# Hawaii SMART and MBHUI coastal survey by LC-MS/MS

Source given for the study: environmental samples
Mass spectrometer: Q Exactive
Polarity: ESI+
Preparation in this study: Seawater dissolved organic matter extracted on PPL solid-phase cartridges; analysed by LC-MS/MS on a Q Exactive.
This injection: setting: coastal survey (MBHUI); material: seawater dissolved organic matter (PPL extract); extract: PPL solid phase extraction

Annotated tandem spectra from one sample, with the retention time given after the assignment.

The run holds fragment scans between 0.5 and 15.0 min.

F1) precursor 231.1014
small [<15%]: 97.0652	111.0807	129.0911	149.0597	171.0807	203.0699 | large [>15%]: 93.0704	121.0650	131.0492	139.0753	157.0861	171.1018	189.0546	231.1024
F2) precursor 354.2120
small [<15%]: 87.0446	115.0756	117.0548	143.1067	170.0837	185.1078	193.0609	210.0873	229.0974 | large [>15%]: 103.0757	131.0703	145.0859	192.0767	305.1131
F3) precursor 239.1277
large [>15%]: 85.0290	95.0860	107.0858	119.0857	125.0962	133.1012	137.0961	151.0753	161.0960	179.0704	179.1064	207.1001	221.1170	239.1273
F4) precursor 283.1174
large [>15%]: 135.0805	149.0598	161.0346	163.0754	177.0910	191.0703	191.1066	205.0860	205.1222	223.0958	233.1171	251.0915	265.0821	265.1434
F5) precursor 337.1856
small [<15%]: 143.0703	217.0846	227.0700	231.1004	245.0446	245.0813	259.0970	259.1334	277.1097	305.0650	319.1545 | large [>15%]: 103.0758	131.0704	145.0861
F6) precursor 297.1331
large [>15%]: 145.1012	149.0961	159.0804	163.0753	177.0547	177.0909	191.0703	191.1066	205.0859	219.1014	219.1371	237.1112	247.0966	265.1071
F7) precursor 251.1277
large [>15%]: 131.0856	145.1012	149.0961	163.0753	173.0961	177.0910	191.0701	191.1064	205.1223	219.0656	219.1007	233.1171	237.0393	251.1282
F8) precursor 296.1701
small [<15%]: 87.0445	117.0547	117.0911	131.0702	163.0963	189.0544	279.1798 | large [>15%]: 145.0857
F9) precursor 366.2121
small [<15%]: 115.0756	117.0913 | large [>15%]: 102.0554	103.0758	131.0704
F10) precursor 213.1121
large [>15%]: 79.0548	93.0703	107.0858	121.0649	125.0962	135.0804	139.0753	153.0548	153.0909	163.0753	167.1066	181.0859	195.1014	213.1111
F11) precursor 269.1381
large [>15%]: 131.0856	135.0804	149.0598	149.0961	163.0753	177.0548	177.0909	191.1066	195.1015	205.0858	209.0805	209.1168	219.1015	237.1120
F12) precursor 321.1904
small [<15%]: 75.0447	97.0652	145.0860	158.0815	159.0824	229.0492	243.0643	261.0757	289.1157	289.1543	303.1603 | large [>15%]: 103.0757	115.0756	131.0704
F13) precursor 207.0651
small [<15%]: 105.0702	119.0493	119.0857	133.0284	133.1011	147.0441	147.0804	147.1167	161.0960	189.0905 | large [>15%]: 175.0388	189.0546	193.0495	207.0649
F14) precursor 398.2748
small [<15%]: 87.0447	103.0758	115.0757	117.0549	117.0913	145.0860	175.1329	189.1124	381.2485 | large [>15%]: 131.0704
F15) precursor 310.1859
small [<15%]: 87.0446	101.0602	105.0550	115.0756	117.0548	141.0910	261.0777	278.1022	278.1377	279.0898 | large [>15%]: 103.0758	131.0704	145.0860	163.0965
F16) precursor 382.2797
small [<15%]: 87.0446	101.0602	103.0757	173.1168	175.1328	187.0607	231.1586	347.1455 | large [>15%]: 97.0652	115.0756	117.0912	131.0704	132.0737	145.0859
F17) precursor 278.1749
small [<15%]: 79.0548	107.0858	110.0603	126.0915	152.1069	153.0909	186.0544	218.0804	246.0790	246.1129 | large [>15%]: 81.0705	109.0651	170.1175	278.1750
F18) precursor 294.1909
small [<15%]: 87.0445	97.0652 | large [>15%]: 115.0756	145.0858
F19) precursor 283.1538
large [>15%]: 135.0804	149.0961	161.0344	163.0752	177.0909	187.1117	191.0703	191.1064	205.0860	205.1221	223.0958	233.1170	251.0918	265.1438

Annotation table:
F1 (231.1014): Composition C14H15O3+; not identified further. RT = 6.13 min.
Annotated peaks: 231.1024 = C14H15O3+ (precursor) | 189.0546 = C11H9O3+ (loss of C3H6) | 171.0807 = C12H11O+ (loss of C2H4O2) | 149.0597 = C9H9O2+ (loss of C5H6O) | 139.0753 = C8H11O2+ (loss of C6H4O) | 131.0492 = C9H7O+ | 121.0650 = C8H9O+ | 111.0807 = C7H11O+ | 97.0652 = C6H9O+ | 93.0704 = C7H9+
F2 (354.2120): C15H32NO8+; most likely C15H28O8 as [M+NH4]+. No structure assigned. RT = 6.16 min.
Annotated peaks: 145.0859 = C7H13O3+ | 143.1067 = C8H15O2+ | 131.0703 = C6H11O3+ | 117.0548 = C5H9O3+ | 115.0756 = C6H11O2+ | 103.0757 = C5H11O2+ | 87.0446 = C4H7O2+
F3 (239.1277): C13H19O4+; most likely C13H18O4 as [M+H]+. No structure assigned. RT = 6.05 min.
Annotated peaks: 239.1273 = C13H19O4+ (precursor) | 221.1170 = C13H17O3+ (loss of H2O) | 179.1064 = C11H15O2+ (loss of C2H4O2) | 179.0704 = C10H11O3+ (loss of C3H8O) | 161.0960 = C11H13O+ (loss of C2H6O3) | 151.0753 = C9H11O2+ (loss of C4H8O2) | 137.0961 = C9H13O+ | 133.1012 = C10H13+ | 125.0962 = C8H13O+ | 119.0857 = C9H11+ | 107.0858 = C8H11+ | 95.0860 = C7H11+ | 85.0290 = C4H5O2+
F4 (283.1174): Composition C14H19O6+; not identified further. RT = 5.57 min.
Annotated peaks: 251.0915 = C13H15O5+ (loss of CH4O) | 205.1222 = C13H17O2+ (loss of CH2O4) | 205.0860 = C12H13O3+ (loss of C2H6O3) | 191.1066 = C12H15O2+ (loss of C2H4O4) | 191.0703 = C11H11O3+ (loss of C3H8O3) | 177.0910 = C11H13O2+ | 163.0754 = C10H11O2+ | 149.0598 = C9H9O2+ | 135.0805 = C9H11O+
F5 (337.1856): Composition C15H29O8+; not identified further. This ion alone may not settle the call. RT = 6.07 min.
Annotated peaks: 145.0861 = C7H13O3+ | 143.0703 = C7H11O3+ | 131.0704 = C6H11O3+ | 103.0758 = C5H11O2+
F6 (297.1331): C15H21O6+; most likely C15H20O6 as [M+H]+. No structure assigned. RT = 6.17 min.
Annotated peaks: 265.1071 = C14H17O5+ (loss of CH4O) | 247.0966 = C14H15O4+ (loss of CH6O2) | 219.1014 = C13H15O3+ (loss of C2H6O3) | 205.0859 = C12H13O3+ (loss of C3H8O3) | 191.1066 = C12H15O2+ | 191.0703 = C11H11O3+ | 177.0909 = C11H13O2+ | 177.0547 = C10H9O3+ | 163.0753 = C10H11O2+ | 159.0804 = C11H11O+ | 149.0961 = C10H13O+ | 145.1012 = C11H13+
F7 (251.1277): Composition C14H19O4+; not identified further. RT = 6.07 min.
Annotated peaks: 251.1282 = C14H19O4+ (precursor) | 233.1171 = C14H17O3+ (loss of H2O) | 205.1223 = C13H17O2+ (loss of CH2O2) | 191.1064 = C12H15O2+ (loss of C2H4O2) | 191.0701 = C11H11O3+ (loss of C3H8O) | 177.0910 = C11H13O2+ (loss of C3H6O2) | 173.0961 = C12H13O+ (loss of C2H6O3) | 163.0753 = C10H11O2+ (loss of C4H8O2) | 149.0961 = C10H13O+ | 145.1012 = C11H13+ | 131.0856 = C10H11+
F8 (296.1701): C12H26NO7+; most likely C12H22O7 as [M+NH4]+. No structure assigned. RT = 5.61 min.
Annotated peaks: 145.0857 = C7H13O3+ | 131.0702 = C6H11O3+ | 117.0911 = C6H13O2+ | 87.0445 = C4H7O2+
F9 (366.2121): Best ion formula, uncertain: C16H32NO8+. RT = 5.73 min.
Annotated peaks: 131.0704 = C6H11O3+ | 117.0913 = C6H13O2+ | 103.0758 = C5H11O2+ | 102.0554 = C4H8NO2+
F10 (213.1121): Composition C11H17O4+; not identified further. RT = 5.95 min.
Annotated peaks: 213.1111 = C11H17O4+ (precursor) | 195.1014 = C11H15O3+ (loss of H2O) | 181.0859 = C10H13O3+ (loss of CH4O) | 167.1066 = C10H15O2+ (loss of CH2O2) | 163.0753 = C10H11O2+ (loss of CH6O2) | 153.0909 = C9H13O2+ (loss of C2H4O2) | 153.0548 = C8H9O3+ (loss of C3H8O) | 139.0753 = C8H11O2+ (loss of C3H6O2) | 135.0804 = C9H11O+ (loss of C2H6O3) | 125.0962 = C8H13O+ (loss of C3H4O3) | 121.0649 = C8H9O+ (loss of C3H8O3) | 107.0858 = C8H11+ | 93.0703 = C7H9+ | 79.0548 = C6H7+
F11 (269.1381): C14H21O5+; most likely C14H20O5 as [M+H]+. No structure assigned. RT = 6.35 min.
Annotated peaks: 237.1120 = C13H17O4+ (loss of CH4O) | 219.1015 = C13H15O3+ (loss of CH6O2) | 209.0805 = C11H13O4+ (loss of C3H8O) | 205.0858 = C12H13O3+ (loss of C2H8O2) | 195.1015 = C11H15O3+ (loss of C3H6O2) | 191.1066 = C12H15O2+ (loss of C2H6O3) | 177.0909 = C11H13O2+ (loss of C3H8O3) | 163.0753 = C10H11O2+ | 149.0961 = C10H13O+ | 149.0598 = C9H9O2+ | 135.0804 = C9H11O+ | 131.0856 = C10H11+
F12 (321.1904): Composition C15H29O7+; not identified further. This ion alone may not settle the call. RT = 5.65 min.
Annotated peaks: 145.0860 = C7H13O3+ | 131.0704 = C6H11O3+ | 115.0756 = C6H11O2+ | 103.0757 = C5H11O2+ | 97.0652 = C6H9O+ | 75.0447 = C3H7O2+
F13 (207.0651): C11H11O4+; most likely C11H10O4 as [M+H]+. No structure assigned. RT = 5.82 min.
Annotated peaks: 207.0649 = C11H11O4+ (precursor) | 193.0495 = C10H9O4+ (loss of CH2) | 189.0546 = C11H9O3+ (loss of H2O) | 175.0388 = C10H7O3+ (loss of CH4O) | 147.0441 = C9H7O2+ (loss of C2H4O2) | 133.0284 = C8H5O2+ (loss of C3H6O2) | 119.0857 = C9H11+ (loss of C2O4) | 119.0493 = C8H7O+ (loss of C3H4O3) | 105.0702 = C8H9+
Structure candidates for C11H10O4 [M+H]+, most likely first: 12% methyl 2-(3-oxo-1H-2-benzofuran-1-yl)acetate, COC(=O)CC1OC(=O)c2ccccc21 | 88% something else
F14 (398.2748): C18H40NO8+; most likely C18H36O8 as [M+NH4]+. No structure assigned. RT = 6.11 min.
Annotated peaks: 175.1329 = C9H19O3+ | 145.0860 = C7H13O3+ | 131.0704 = C6H11O3+ | 117.0913 = C6H13O2+ | 117.0549 = C5H9O3+ | 115.0757 = C6H11O2+ | 103.0758 = C5H11O2+
F15 (310.1859): C13H28NO7+; most likely C13H24O7 as [M+NH4]+. No structure assigned. RT = 5.97 min.
Annotated peaks: 163.0965 = C7H15O4+ | 145.0860 = C7H13O3+ | 141.0910 = C8H13O2+ | 131.0704 = C6H11O3+ | 117.0548 = C5H9O3+ | 115.0756 = C6H11O2+ | 105.0550 = C4H9O3+ | 103.0758 = C5H11O2+ | 101.0602 = C5H9O2+ | 87.0446 = C4H7O2+
F16 (382.2797): C18H40NO7+; most likely C18H36O7 as [M+NH4]+. No structure assigned. RT = 6.23 min.
Annotated peaks: 187.0607 = C8H11O5+ | 175.1328 = C9H19O3+ | 173.1168 = C9H17O3+ | 145.0859 = C7H13O3+ | 131.0704 = C6H11O3+ | 117.0912 = C6H13O2+ | 115.0756 = C6H11O2+ | 103.0757 = C5H11O2+ | 101.0602 = C5H9O2+ | 97.0652 = C6H9O+ | 87.0446 = C4H7O2+
F17 (278.1749): Composition C16H24NO3+; not identified further. RT = 6.33 min.
Annotated peaks: 278.1750 = C16H24NO3+ (precursor) | 170.1175 = C9H16NO2+ | 153.0909 = C9H13O2+ | 152.1069 = C9H14NO+ | 126.0915 = C7H12NO+ | 110.0603 = C6H8NO+ | 109.0651 = C7H9O+ | 107.0858 = C8H11+ | 81.0705 = C6H9+ | 79.0548 = C6H7+
F18 (294.1909): C13H28NO6+; most likely C13H24O6 as [M+NH4]+. No structure assigned. RT = 5.84 min.
Annotated peaks: 145.0858 = C7H13O3+ | 115.0756 = C6H11O2+ | 87.0445 = C4H7O2+
F19 (283.1538): C15H23O5+; most likely C15H22O5 as [M+H]+. No structure assigned. RT = 5.68 min.
Annotated peaks: 265.1438 = C15H21O4+ (loss of H2O) | 233.1170 = C14H17O3+ (loss of CH6O2) | 205.1221 = C13H17O2+ (loss of C2H6O3) | 205.0860 = C12H13O3+ (loss of C3H10O2) | 191.1064 = C12H15O2+ (loss of C3H8O3) | 187.1117 = C13H15O+ (loss of C2H8O4) | 177.0909 = C11H13O2+ | 163.0752 = C10H11O2+ | 149.0961 = C10H13O+ | 135.0804 = C9H11O+
